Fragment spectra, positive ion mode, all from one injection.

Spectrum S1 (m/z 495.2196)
124.9993:1.00 <C2H6O4P+>, 169.0254:0.72 <C4H10O5P+>, 89.0592:0.71 <C4H9O2+>, 133.0854:0.59, 213.0515:0.19 <C6H14O6P+>,
257.0776:0.16 <C8H18O7P+>, 177.1115:0.11 <C8H17O4+>, 301.1036:0.08 <C10H22O8P+>, 87.0435:0.06 <C4H7O2+>, 275.0884:0.05 <C8H20O8P+>
Assignment: Ion C18H40O13P+, likely [M+H]+ of C18H39O13P; structure open. (p = 0.98). tR 173 s.
Possible structures for C18H39O13P [M+H]+ (probability): O=P(O)(O)OCCOCCOCCOCCOCCOCCOCCOCCOCCO (in silico): 0.19 | tris[2-[2-(2-hydroxyethoxy)ethoxy]ethyl] phosphate, O=P(OCCOCCOCCO)(OCCOCCOCCO)OCCOCCOCCO: 0.05 | not listed: 0.76

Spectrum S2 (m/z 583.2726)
124.9993:1.00 <C2H6O4P+>, 169.0254:0.71 <C4H10O5P+>, 89.0592:0.59 <C4H9O2+>, 133.0853:0.46, 213.0515:0.17 <C6H14O6P+>,
257.0776:0.16 <C8H18O7P+>, 301.1037:0.09 <C10H22O8P+>, 177.1116:0.08 <C8H17O4+>, 87.0436:0.07 <C4H7O2+>, 107.0697:0.04 <C4H11O3+>
Assignment: Ion C22H48O15P+, likely [M+H]+ of C22H47O15P; structure open. (p = 0.94). tR 199 s.
Possible structures for C22H47O15P [M+H]+ (probability): O=P(O)(O)OCCOCCOCCOCCOCCOCCOCCOCCOCCOCCOCCO (in silico): 0.20 | not listed: 0.80

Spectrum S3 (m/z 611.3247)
611.3234:1.00 <C26H52NaO14+ precursor>, 507.2750:0.02 <C22H44NaO11+>, 523.2346:0.01 <C21H40NaO13+ (loss of C5H12O)>, 508.2805:0.01
Assignment: Ion C26H52NaO14+, likely [M+Na]+ of C26H52O14; structure open. Another ion of the same compound would help confirm this. (p = 0.93). tR 288 s.

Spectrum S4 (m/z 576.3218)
117.0540:1.00 <C5H9O3+>, 161.0806:0.11 <C7H13O4+>, 89.0590:0.09 <C4H9O2+>, 133.0851:0.07, 59.0493:0.06 <C3H7O+>,
103.0750:0.03
Assignment: Ion C24H50NO14+, likely [M+NH4]+ of C24H46O14; structure open. (p = 0.97). tR 314 s.
Possible structures for C24H46O14 [M+NH4]+ (probability): O=C(O)CCOCCOCCOCCOCCOCCOCCOCCOCCOCCOCCC(=O)O: 0.24 | COC(=O)COCCOCCOCCOCCOCCOCCOCCOCCOCCOCC(=O)OC: 0.22 | not listed: 0.54

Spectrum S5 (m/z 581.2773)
212.1754:1.00, 170.1530:0.89, 89.0589:0.85 <C4H9O2+>, 133.0849:0.79, 261.1286:0.46 <C10H22NaO6+>
Assignment: Ion C24H46NaO14+, likely [M+Na]+ of C24H46O14; structure open. Likely class: Carboxylic acids and derivatives. Another ion of the same compound would help confirm this. (p = 0.92). tR 315 s.

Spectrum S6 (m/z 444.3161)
133.0853:1.00, 89.0591:0.77 <C4H9O2+>, 444.3150:0.66 <C20H46NO9+ precursor>, 371.2256:0.39 <C16H35O9+ (loss of C4H11N)>, 177.1115:0.38 <C8H17O4+>,
117.0538:0.12 <C5H9O3+>, 327.2001:0.07 <C14H31O8+>, 283.1740:0.07 <C12H27O7+>, 107.0699:0.05 <C4H11O3+>, 221.1382:0.05 <C10H21O5+>
Assignment: Ion C20H46NO9+, likely [M+NH4]+ of C20H42O9; structure open. (p = 0.97). tR 322 s.
Possible structures for C20H42O9 [M+NH4]+ (probability): CC(C)(C)OCCOCCOCCOCCOCCOCCOCCOCCO: 0.36 | CCC(C)OCCOCCOCCOCCOCCOCCOCCOCCO: 0.06 | not listed: 0.58

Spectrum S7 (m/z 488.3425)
133.0852:1.00, 89.0590:0.68 <C4H9O2+>, 177.1112:0.29 <C8H17O4+>, 415.2509:0.13 <C18H39O10+ (loss of C4H11N)>, 107.0695:0.05 <C4H11O3+>,
371.2246:0.05 <C16H35O9+>, 221.1375:0.04, 87.0434:0.04, 283.1736:0.04
Assignment: Ion C22H50NO10+, likely [M+NH4]+ of C22H46O10; structure open. (p = 0.97). tR 329 s.
Possible structures for C22H46O10 [M+NH4]+ (probability): CCCCC(O)COCCOCCOCCOCCOCCOCCOCCOCCO: 0.17 | CC(C)CC(O)COCCOCCOCCOCCOCCOCCOCCOCCO: 0.04 | CCC(C)C(O)COCCOCCOCCOCCOCCOCCOCCOCCO: 0.04 | CCCCOCCOCCOCCOCCOCCOCCOCCOCCOCCO: 0.04 | not listed: 0.71

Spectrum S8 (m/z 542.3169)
133.0851:1.00, 89.0590:0.83 <C4H9O2+>, 177.1111:0.25 <C8H17O4+>, 199.0959:0.09 <C10H15O4+>, 87.0434:0.08 <C4H7O2+>,
243.1218:0.07 <C12H19O5+>, 371.2247:0.07 <C16H35O9+>, 107.0695:0.06 <C4H11O3+>, 131.0696:0.05 <C6H11O3+>, 155.1060:0.04
Assignment: Ion C24H48NO12+, likely [M+NH4]+ of C24H44O12; structure open. (p = 0.95). tR 335 s.

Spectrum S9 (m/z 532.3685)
133.0852:1.00, 89.0591:0.72 <C4H9O2+>, 177.1111:0.29 <C8H17O4+>, 459.2779:0.07 <C20H43O11+ (loss of C4H11N)>, 131.0697:0.05 <C6H11O3+>,
107.0697:0.04 <C4H11O3+>, 221.1376:0.04, 87.0438:0.04
Assignment: Ion C24H54NO11+, likely [M+NH4]+ of C24H50O11; structure open. (p = 0.94). tR 337 s.
Possible structures for C24H50O11 [M+NH4]+ (probability): CC(CO)OCC(C)OCC(C)OCC(C)OCCOCCOCCOCCOCCOCCO (in silico): 0.08 | CCCCOCCOCCOCCOCCOCCOCCOCCOCCOCCOCCO: 0.08 | CCC(C)OCCOCCOCCOCCOCCOCCOCCOCCOCCOCCO: 0.04 | not listed: 0.80

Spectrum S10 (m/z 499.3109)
129.0904:1.00 <C7H13O2+>, 143.1061:0.22 <C8H15O2+>, 133.0854:0.18, 89.0591:0.18 <C4H9O2+>, 481.1871:0.04
Assignment: Ion C23H47O11+, likely [M+H]+ of C23H46O11; structure open. (p = 0.92). tR 373 s.
Possible structures for C23H46O11 [M+H]+ (probability): CCC(C)C(=O)OCCOCCOCCOCCOCCOCCOCCOCCOCCO: 0.06 | CCCCC(=O)OCCOCCOCCOCCOCCOCCOCCOCCOCCO (in silico): 0.04 | not listed: 0.90

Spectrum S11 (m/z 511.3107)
229.1424:1.00 <C12H21O4+>, 273.1684:0.12 <C14H25O5+>, 89.0591:0.06 <C4H9O2+>, 317.1946:0.05 <C16H29O6+>, 133.0854:0.04
Assignment: Ion C24H47O11+, likely [M+H]+ of C24H46O11; structure open. (p = 0.95). tR 382 s.

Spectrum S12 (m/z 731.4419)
229.1422:1.00 <C12H21O4+>, 273.1681:0.17 <C14H25O5+>, 89.0590:0.16 <C4H9O2+>, 133.0851:0.10, 317.1938:0.08 <C16H29O6+>,
255.1574:0.06 <C14H23O4+>, 211.1323:0.03
Assignment: The ion is C34H67O16+. Another ion of the same compound would help confirm this. (p = 0.92). tR 401 s.

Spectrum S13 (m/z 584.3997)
133.0852:1.00, 89.0591:0.71 <C4H9O2+>, 197.1526:0.36 <C12H21O2+>, 177.1113:0.33 <C8H17O4+>, 241.1787:0.32 <C14H25O3+>,
141.0903:0.29 <C8H13O2+>, 185.1164:0.28 <C10H17O3+>, 371.2257:0.22 <C16H35O9+>, 57.0694:0.07 <C4H9+>, 283.1737:0.06 <C12H27O7+>
Assignment: Ion C28H58NO11+, likely [M+NH4]+ of C28H54O11; structure open. (p = 0.96). tR 455 s.

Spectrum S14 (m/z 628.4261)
133.0852:1.00, 89.0590:0.76 <C4H9O2+>, 185.1163:0.32 <C10H17O3+>, 241.1785:0.32 <C14H25O3+>, 177.1111:0.28 <C8H17O4+>,
141.0902:0.28 <C8H13O2+>, 197.1528:0.26 <C12H21O2+>, 415.2506:0.08 <C18H39O10+>, 87.0435:0.08 <C4H7O2+>, 57.0694:0.07 <C4H9+>
Assignment: Ion C30H62NO12+, likely [M+NH4]+ of C30H58O12; structure open. (p = 0.92). tR 458 s.

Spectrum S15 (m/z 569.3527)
243.1578:1.00 <C13H23O4+>, 551.4074:0.19, 229.1413:0.10, 89.0596:0.10 <C4H9O2+>, 471.3034:0.07,
523.3461:0.06 <C26H51O10+ (loss of CH2O2)>, 170.9563:0.06, 390.8076:0.06, 75.9767:0.05, 132.8678:0.05
Assignment: The ion is C27H53O12+. Another ion of the same compound would help confirm this. (p = 0.91). tR 462 s.

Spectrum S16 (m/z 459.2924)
459.2929:1.00 <C22H44NaO8+ precursor>, 89.0591:0.03 <C4H9O2+>, 133.0853:0.02, 261.1299:0.02 <C10H22NaO6+>, 315.1759:0.01 <C14H28NaO6+>
Assignment: The ion is C22H44NaO8+. (p = 0.94). tR 534 s.
Possible structures for C22H44O8 [M+Na]+ (probability): CCCCCCCCCCOCCOCCOCCOCCOCCOCC(=O)O: 0.28 | not listed: 0.72

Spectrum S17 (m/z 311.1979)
98.9835:1.00 <H4O4P+>, 143.0098:0.91 <C2H8O5P+>, 71.0850:0.90 <C5H11+>, 85.1006:0.83 <C6H13+>, 57.0694:0.51 <C4H9+>,
293.2101:0.40, 141.1268:0.09 <C9H17O+>, 95.0849:0.08 <C7H11+>, 311.2000:0.08 <C14H32O5P+ precursor>, 116.9940:0.07
Assignment: Ion C14H32O5P+, likely [M+H]+ of C14H31O5P; structure open. (p = 0.91). tR 541 s.

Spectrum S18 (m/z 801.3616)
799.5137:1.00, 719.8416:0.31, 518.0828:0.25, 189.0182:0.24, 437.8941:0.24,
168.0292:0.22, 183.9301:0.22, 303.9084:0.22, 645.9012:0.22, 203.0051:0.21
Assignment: Unassigned. tR 612 s.

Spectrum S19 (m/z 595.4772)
85.1005:1.00 <C6H13+>, 71.0850:0.99 <C5H11+>, 89.0591:0.79, 57.0695:0.64 <C4H9+>, 535.2578:0.37,
133.0855:0.36, 111.1166:0.31 <C8H15+>, 147.1014:0.23 <C7H15O3+>, 69.0698:0.21 <C5H9+>, 97.1008:0.18 <C7H13+>
Assignment: Ion C32H67O9+, likely [M+H]+ of C32H66O9; structure open. (p = 0.94). tR 640 s.
Possible structures for C32H66O9 [M+H]+ (probability): CCCCCCCCCCCCCCCCOCCOCCOCCOCCOCCOCCOCCOCCO: 0.49 | not listed: 0.51

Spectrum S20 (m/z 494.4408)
71.0850:1.00 <C5H11+>, 85.1005:0.95 <C6H13+>, 57.0694:0.44 <C4H9+>, 111.1161:0.40 <C8H15+>, 103.0746:0.34 <C5H11O2+>,
125.1317:0.19 <C9H17+>, 59.0487:0.19 <C3H7O+>, 97.1004:0.15 <C7H13+>, 99.1160:0.14 <C7H15+>, 69.0693:0.13 <C5H9+>
Assignment: Ion C27H60NO6+, likely [M+NH4]+ of C27H56O6; structure open. (p = 0.95). tR 662 s.

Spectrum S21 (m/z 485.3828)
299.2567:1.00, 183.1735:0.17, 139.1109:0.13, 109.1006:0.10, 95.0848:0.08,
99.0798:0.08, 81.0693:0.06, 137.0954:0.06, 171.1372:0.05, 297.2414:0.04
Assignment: No confident match or formula. tR 691 s.

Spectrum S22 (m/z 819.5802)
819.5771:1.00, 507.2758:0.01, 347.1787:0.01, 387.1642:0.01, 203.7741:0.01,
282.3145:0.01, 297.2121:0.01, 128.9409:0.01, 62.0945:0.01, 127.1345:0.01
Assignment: Unknown. tR 698 s.

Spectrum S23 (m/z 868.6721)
227.1995:1.00 <C14H27O2+>, 255.2306:0.86 <C16H31O2+>, 241.2150:0.37 <C15H29O2+>, 283.2617:0.09 <C18H35O2+>, 199.1682:0.08 <C12H23O2+>,
89.0590:0.04, 133.0853:0.04
Assignment: Ion C46H94NO13+, likely [M+NH4]+ of C46H90O13; structure open. Likely class: Glycerolipids. (p = 0.91). tR 750 s.
Possible structures for C46H90O13 [M+NH4]+ (probability): CCCCCCCCCCCCCC(=O)OCCOCCOCCOCCOCCOCCOCCOCCOCCOCCOC(=O)CCCCCCCCCCC (in silico): 0.22 | not listed: 0.78

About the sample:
Source given for the study: environmental samples
Mass spectrometer: LTQ Orbitrap Elite
This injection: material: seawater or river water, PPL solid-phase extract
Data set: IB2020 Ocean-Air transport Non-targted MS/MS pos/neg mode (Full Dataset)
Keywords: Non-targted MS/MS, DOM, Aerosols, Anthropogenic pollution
